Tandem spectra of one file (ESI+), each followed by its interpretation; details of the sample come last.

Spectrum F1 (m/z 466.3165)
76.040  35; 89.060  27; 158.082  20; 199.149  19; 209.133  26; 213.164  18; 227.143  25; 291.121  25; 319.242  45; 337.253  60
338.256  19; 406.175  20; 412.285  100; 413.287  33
Fragments: 412.285 C26H38NO3+, 337.253 C24H33O+, 319.242 C24H31+. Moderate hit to glycocholic acid, CC(CCC(=O)NCC(=O)O)C1CCC2C3C(O)CC4CC(O)CCC4(C)C3CC(O)C12C; C26H43NO6 as [M+H]+. The formula is firmer than the structure. Compound class: Lipids and lipid-like molecules > Steroids and steroid derivatives. Elutes at 3.9 min.

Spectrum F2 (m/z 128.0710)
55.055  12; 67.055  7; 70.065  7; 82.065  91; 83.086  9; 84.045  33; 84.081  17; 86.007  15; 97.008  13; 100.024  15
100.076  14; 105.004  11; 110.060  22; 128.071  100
Composition C6H10NO2+; not identified further. Elutes at 4.1 min.
Candidates for C6H11NO3 [M+H-H2O]+, with the chance of each: Allysine, NC(CCCC=O)C(=O)O (0.09); 4-amino-5-oxohexanoic acid, CC(=O)C(N)CCC(=O)O (0.05); not listed (0.86)

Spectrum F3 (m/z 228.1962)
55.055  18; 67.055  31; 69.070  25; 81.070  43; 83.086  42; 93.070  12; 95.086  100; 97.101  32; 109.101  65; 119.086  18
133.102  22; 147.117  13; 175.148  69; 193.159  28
Composition C13H26NO2+; not identified further. Class: Fatty Acyls. Elutes at 4.2 min.

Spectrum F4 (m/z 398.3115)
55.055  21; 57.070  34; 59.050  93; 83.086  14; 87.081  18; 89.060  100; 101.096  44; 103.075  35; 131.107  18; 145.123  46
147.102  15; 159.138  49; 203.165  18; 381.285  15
C19H44NO7+; most likely C19H40O7 as [M+NH4]+. No structure assigned. Class: Organooxygen compounds. Elutes at 4.0 min.
Candidates for C19H40O7 [M+NH4]+, with the chance of each: CCCCOCCOCCOCCOCCOCCOCCOCCC (0.11); not listed (0.89)

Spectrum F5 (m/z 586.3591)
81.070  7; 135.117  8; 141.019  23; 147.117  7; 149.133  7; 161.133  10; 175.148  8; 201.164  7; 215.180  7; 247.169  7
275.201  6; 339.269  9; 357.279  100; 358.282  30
C30H52NO10+; most likely C30H48O10 as [M+NH4]+. No structure assigned. Class: Steroids and steroid derivatives. Elutes at 4.2 min.
Candidates for C30H48O10 [M+NH4]+, with the chance of each: CC(CCC(=O)O)C1CCC2C3C(O)CC4CC(OC5OC(C(=O)O)C(O)C(O)C5O)CCC4(C)C3CCC12C (0.14); chenodeoxycholoyl-24-O-(beta-glucuronate), CC(CCC(=O)OC1OC(C(=O)O)C(O)C(O)C1O)C1CCC2C3C(O)CC4CC(O)CCC4(C)C3CCC12C (0.11); hyodeoxycholate 6-O-(beta-glucuronate), CC(CCC(=O)O)C1CCC2C3CC(OC4OC(C(=O)O)C(O)C(O)C4O)C4CC(O)CCC4(C)C3CCC12C (0.06); deoxycholic acid 3-glucuronide, CC(CCC(=O)O)C1CCC2C3CCC4CC(OC5OC(C(=O)O)C(O)C(O)C5O)CCC4(C)C3CC(O)C12C (0.05); not listed (0.64)

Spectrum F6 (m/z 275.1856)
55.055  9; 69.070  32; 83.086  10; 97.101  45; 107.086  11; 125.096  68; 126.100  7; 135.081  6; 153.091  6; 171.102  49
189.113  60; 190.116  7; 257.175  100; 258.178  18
C14H27O5+; most likely C14H26O5 as [M+H]+. No structure assigned. Class: Hydroxy acids and derivatives. Elutes at 3.9 min.
Candidates for C14H26O5 [M+H]+, with the chance of each: neopentyl glycol azelate, CC(C)(CO)COC(=O)CCCCCCCC(=O)O (0.30); 9-(5-hydroxypentoxy)-9-oxononanoic acid, O=C(O)CCCCCCCC(=O)OCCCCCO (0.09); not listed (0.61)

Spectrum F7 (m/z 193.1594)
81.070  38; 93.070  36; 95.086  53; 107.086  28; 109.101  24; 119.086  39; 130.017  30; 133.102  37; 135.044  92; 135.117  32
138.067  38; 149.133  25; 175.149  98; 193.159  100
Peaks explained: 175.149 C13H19+, 119.086 C9H11+, 95.086 C7H11+. Composition C13H21O+; not identified further. May be an in-source fragment. Elutes at 4.1 min.

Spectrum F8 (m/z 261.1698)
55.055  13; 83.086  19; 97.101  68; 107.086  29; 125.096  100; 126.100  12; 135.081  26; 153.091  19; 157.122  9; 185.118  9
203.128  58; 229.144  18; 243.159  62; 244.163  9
Assigned ions: 125.096 C8H13O+, 97.101 C7H13+. C13H25O5+; most likely C13H24O5 as [M+H]+. No structure assigned. Class: Fatty Acyls. Elutes at 4.0 min.
Candidates for C13H24O5 [M+H]+, with the chance of each: 9-O-(3-hydroxypropyl) 1-O-methyl nonanedioate, COC(=O)CCCCCCCC(=O)OCCCO (in silico) (0.15); 9-(4-hydroxybutoxy)-9-oxononanoic acid, O=C(O)CCCCCCCC(=O)OCCCCO (0.04); not listed (0.81)

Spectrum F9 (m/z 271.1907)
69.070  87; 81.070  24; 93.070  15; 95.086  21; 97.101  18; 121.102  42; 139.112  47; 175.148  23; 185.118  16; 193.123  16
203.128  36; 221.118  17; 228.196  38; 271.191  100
Fragment formulas: 139.112 C9H15O+, 69.070 C5H9+. Composition C15H27O4+; not identified further. Elutes at 4.2 min.

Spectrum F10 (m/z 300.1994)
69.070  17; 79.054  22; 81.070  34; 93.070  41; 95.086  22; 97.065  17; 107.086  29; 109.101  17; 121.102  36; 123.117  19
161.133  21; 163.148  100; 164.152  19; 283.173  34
Composition C16H30NO2S+; not identified further. Elutes at 4.2 min.

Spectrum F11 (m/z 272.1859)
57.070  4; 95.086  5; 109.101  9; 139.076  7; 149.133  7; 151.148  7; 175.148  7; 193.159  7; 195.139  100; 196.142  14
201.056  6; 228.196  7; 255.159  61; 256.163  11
Fragment formulas: 255.159 C14H23O4+, 195.139 C12H19O2+, 109.101 C8H13+. Composition C14H26NO4+; not identified further. Elutes at 4.2 min.

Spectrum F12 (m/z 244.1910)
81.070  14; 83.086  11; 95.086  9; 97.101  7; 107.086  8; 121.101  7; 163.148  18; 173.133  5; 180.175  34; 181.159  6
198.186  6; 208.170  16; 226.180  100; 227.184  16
C13H26NO3+; most likely C13H25NO3 as [M+H]+. No structure assigned. Class: Fatty Acyls. Elutes at 3.8 min.
Candidates for C13H25NO3 [M+H]+, with the chance of each: 13-amino-13-oxotridecanoic acid, NC(=O)CCCCCCCCCCCC(=O)O (in silico) (0.21); not listed (0.79)

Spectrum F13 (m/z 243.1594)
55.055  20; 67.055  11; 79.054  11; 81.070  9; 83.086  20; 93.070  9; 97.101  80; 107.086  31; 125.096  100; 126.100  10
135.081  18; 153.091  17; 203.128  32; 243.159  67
Composition C13H23O4+; not identified further. Elutes at 4.0 min.

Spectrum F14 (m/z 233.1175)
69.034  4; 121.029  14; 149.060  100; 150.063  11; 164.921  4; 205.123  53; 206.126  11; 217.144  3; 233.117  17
Composition C14H17O3+; not identified further. Class: Organooxygen compounds. Elutes at 4.0 min.

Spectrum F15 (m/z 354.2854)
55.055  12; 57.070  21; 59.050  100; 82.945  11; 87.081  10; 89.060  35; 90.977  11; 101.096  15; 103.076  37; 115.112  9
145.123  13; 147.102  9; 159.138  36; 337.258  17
Fragment formulas: 159.138 C9H19O2+, 103.076 C5H11O2+, 89.060 C4H9O2+, 59.050 C3H7O+. C17H40NO6+; most likely C17H36O6 as [M+NH4]+. No structure assigned. Class: Organooxygen compounds. Elutes at 4.0 min.

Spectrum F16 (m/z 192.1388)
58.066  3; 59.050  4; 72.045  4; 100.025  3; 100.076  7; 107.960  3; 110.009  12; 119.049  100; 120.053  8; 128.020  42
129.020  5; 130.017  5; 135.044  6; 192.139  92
Composition C12H18NO+; not identified further. Elutes at 4.0 min.

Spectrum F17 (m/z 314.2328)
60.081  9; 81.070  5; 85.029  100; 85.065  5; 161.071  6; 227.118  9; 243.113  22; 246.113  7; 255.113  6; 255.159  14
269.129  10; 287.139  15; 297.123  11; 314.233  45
Level 3: CAR 10:1 | C17H31NO4 | [M+H]+. Elutes at 3.8 min.

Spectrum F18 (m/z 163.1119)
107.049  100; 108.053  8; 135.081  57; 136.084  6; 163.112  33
Composition C11H15O+; not identified further. Elutes at 3.9 min.
Candidates for C11H16O2 [M+H-H2O]+, with the chance of each: 1-(4-ethoxyphenyl)propan-1-ol, CCOc1ccc(C(O)CC)cc1 (0.18); not listed (0.82)

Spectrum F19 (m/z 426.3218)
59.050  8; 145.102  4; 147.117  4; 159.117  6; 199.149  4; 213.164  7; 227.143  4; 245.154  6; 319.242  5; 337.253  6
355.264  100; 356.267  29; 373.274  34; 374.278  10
Main product ions: 373.274 C24H37O3+, 355.264 C24H35O2+. C24H40O5, seen as [M+NH4]+. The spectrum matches cholic acid, CC(CCC(=O)O)C1CCC2C3C(O)CC4CC(O)CCC4(C)C3CC(O)C12C (MSI level 2). Elutes at 4.3 min.

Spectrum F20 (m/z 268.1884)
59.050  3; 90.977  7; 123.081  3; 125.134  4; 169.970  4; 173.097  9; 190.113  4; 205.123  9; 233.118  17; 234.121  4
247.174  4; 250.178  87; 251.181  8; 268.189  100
Unknown. Elutes at 4.1 min.

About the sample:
Organism: Homo sapiens
Acquired on: Q Exactive
Study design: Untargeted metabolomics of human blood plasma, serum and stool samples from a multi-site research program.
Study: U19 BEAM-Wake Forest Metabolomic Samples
Tags: Serum, Plasma, Fecal
